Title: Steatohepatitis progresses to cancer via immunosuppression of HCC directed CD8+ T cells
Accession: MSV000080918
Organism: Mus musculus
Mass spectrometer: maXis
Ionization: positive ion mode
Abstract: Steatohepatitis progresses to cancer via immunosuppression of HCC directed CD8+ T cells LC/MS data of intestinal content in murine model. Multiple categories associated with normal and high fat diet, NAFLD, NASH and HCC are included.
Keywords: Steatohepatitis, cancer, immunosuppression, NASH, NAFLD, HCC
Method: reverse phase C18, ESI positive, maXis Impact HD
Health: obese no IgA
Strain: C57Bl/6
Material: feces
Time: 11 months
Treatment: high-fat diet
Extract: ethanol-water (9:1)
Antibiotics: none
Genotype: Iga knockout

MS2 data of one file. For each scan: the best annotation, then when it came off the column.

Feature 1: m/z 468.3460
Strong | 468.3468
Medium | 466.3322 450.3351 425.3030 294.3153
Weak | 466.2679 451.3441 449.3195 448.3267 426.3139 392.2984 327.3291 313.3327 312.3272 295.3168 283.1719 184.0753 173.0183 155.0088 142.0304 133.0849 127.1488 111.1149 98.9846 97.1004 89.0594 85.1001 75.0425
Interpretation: Composition C23H51NO6P+; not identified further. Likely class: Glycerophospholipids. RT 8.6 min.

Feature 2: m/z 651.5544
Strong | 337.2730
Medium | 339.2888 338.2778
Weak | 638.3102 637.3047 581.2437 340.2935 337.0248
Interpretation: Composition C38H76NaO6+; not identified further. Likely class: Fatty Acyls. RT 10.3 min.

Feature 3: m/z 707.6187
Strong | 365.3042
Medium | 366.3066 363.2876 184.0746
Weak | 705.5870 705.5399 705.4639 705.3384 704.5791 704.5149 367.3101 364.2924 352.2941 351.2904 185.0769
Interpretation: Composition C42H84NaO6+; not identified further. RT 10.4 min.

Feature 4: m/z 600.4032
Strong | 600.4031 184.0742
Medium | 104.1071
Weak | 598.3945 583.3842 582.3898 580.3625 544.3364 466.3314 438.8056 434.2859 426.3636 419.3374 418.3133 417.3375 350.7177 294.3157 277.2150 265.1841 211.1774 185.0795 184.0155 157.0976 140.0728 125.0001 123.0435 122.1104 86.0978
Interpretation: Lipid: LPC 24:4 (C32H58NO7P, [M+H]+). The chain is known only by its carbons and double bonds. RT 8.7 min.

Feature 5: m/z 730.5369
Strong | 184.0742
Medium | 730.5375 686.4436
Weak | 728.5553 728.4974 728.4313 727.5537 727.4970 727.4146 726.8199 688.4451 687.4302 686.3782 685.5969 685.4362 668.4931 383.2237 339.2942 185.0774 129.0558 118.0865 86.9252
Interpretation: Level 3: PC 32:2 | C40H76NO8P | [M+H]+. Sum composition; the individual chains are not resolved. RT 13.0 min.

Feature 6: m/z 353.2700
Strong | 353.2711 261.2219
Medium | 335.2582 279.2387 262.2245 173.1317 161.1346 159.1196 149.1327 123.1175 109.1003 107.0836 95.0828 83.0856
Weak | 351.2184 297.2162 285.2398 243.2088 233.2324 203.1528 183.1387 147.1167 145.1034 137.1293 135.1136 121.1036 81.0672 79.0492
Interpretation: Composition C21H37O4+; not identified further. RT 8.6 min.

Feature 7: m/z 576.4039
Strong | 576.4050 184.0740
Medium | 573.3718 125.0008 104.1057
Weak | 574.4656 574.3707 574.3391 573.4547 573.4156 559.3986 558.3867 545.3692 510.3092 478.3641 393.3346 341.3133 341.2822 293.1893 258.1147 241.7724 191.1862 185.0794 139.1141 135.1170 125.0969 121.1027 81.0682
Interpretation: LPC 22:2, C30H58NO7P, [M+H]+; lysophosphatidylcholine by its class-specific fragments. RT 9.0 min.

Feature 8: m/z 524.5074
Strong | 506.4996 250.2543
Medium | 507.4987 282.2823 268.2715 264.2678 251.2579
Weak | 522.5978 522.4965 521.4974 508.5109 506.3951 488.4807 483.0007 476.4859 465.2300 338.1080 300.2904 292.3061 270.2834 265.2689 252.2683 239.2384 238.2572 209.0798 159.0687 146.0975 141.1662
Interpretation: Ion C33H66NO3+, likely [M+H]+ of C33H65NO3; structure open. Likely class: Sphingolipids. RT 13.5 min.

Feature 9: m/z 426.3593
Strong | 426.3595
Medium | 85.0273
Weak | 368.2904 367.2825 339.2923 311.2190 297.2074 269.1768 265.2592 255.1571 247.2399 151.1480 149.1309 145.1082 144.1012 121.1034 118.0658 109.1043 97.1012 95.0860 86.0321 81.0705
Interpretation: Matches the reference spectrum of CAR 18:1: C25H47NO4, ion [M+H]+. The chain is known only by its carbons and double bonds. RT 8.2 min.

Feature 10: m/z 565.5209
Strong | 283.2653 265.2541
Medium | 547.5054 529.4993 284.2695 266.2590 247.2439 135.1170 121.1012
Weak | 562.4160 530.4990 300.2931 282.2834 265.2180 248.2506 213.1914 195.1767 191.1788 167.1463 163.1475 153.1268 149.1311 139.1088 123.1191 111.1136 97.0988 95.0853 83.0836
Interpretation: Composition C36H69O4+; not identified further. Likely class: Fatty Acyls. RT 10.6 min.
